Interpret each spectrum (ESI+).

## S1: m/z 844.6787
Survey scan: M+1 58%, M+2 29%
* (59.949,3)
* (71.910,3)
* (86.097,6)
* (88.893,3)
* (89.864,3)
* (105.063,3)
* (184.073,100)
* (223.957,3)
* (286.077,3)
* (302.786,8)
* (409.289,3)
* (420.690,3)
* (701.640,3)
[M+H]+ of PC 40:1, C48H94NO8P (rule-based lipid annotation). Only the total of carbons and double bonds is known. tR 1058 s. CE 30.
Peaks: m/z 184.073 C5H15NO4P+; m/z 86.097 C5H12N+

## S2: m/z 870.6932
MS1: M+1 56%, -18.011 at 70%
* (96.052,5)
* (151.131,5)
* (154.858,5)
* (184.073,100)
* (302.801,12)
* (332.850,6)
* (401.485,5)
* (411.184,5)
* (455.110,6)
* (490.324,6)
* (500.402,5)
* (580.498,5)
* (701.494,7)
Fragments are those of a phosphatidylcholine. Mass fits PC 42:2, C50H96NO8P, as [M+H]+. Only the total of carbons and double bonds is known. tR 1059 s. CE 30.
Peaks: m/z 184.073 C5H15NO4P+

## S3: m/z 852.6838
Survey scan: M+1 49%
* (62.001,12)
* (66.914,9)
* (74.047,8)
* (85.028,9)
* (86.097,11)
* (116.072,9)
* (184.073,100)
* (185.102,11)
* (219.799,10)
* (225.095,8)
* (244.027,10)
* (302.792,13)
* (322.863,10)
[M+H]+ of PC O-42:4, C50H94NO7P (rule-based lipid annotation). tR 1061 s. CE 30.
Peaks: m/z 184.073 C5H15NO4P+; m/z 86.097 C5H12N+; m/z 85.028 C4H5O2+

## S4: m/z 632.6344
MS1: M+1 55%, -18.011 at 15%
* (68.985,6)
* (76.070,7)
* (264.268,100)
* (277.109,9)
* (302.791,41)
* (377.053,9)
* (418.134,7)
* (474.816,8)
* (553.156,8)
Head-group and chain ions give ceramide: Cer 18:1;O2/24:0, C42H83NO3, [M+H-H2O]+. tR 1063 s. CE 30.
Peaks: m/z 264.268 C18H34N+

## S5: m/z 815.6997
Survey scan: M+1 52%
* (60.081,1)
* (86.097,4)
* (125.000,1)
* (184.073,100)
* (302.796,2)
Fragments are those of a sphingomyelin. Mass fits SM 42:1;O2, C47H95N2O6P, as [M+H]+. tR 1064 s. CE 30.
Peaks: m/z 184.073 C5H15NO4P+

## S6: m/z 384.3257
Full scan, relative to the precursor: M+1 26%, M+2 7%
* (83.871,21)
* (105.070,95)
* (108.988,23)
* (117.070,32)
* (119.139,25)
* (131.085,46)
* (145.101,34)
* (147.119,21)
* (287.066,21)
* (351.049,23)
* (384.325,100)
Composition C26H42NO+; not identified further. Estimated probability 0.95. tR 1065 s. CE 30.
Peaks: m/z 384.325 precursor; m/z 145.101 C11H13+; m/z 131.085 C10H11+; m/z 117.070 C9H9+; m/z 105.070 C8H9+

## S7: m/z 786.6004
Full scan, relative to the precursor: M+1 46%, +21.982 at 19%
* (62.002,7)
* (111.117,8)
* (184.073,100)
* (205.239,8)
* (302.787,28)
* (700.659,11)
PC 36:2, C44H84NO8P, [M+H]+; phosphatidylcholine by its class-specific fragments. tR 1066 s. CE 30.
Peaks: m/z 184.073 C5H15NO4P+; m/z 111.117 C8H15+; m/z 62.002 C4N+

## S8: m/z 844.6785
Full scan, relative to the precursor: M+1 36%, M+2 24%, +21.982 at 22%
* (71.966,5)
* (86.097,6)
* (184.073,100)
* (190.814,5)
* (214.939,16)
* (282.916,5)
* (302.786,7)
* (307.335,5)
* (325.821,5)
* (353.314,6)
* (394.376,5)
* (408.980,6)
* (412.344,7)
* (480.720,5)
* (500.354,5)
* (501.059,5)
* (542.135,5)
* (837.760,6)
phosphatidylcholine; PC 40:1; C48H94NO8P; [M+H]+. Sum composition; the individual chains are not resolved. tR 1068 s. CE 30.
Peaks: m/z 184.073 C5H15NO4P+; m/z 86.097 C5H12N+

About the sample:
Instrument: Thermo Q Exactive HF-X Orbitrap
Preparation in this study: Cells treated 24 h, MTBE/methanol lipid extraction with SPLASH LIPIDOMIX internal standard; reversed phase C30 LC, Q Exactive HF-X, polarity switching, MS 200-1400 m/z.
Run details: method: data-dependent MS2, positive mode; run type: pooled QC; chromatography: Reversed phase; Thermo Accucore C30 (150 x 2.1mm,2.6um); material: Hep3B Cells
Project: Hep3B PNPLA3 wild type and PNPLA3(I148M) lipidomics
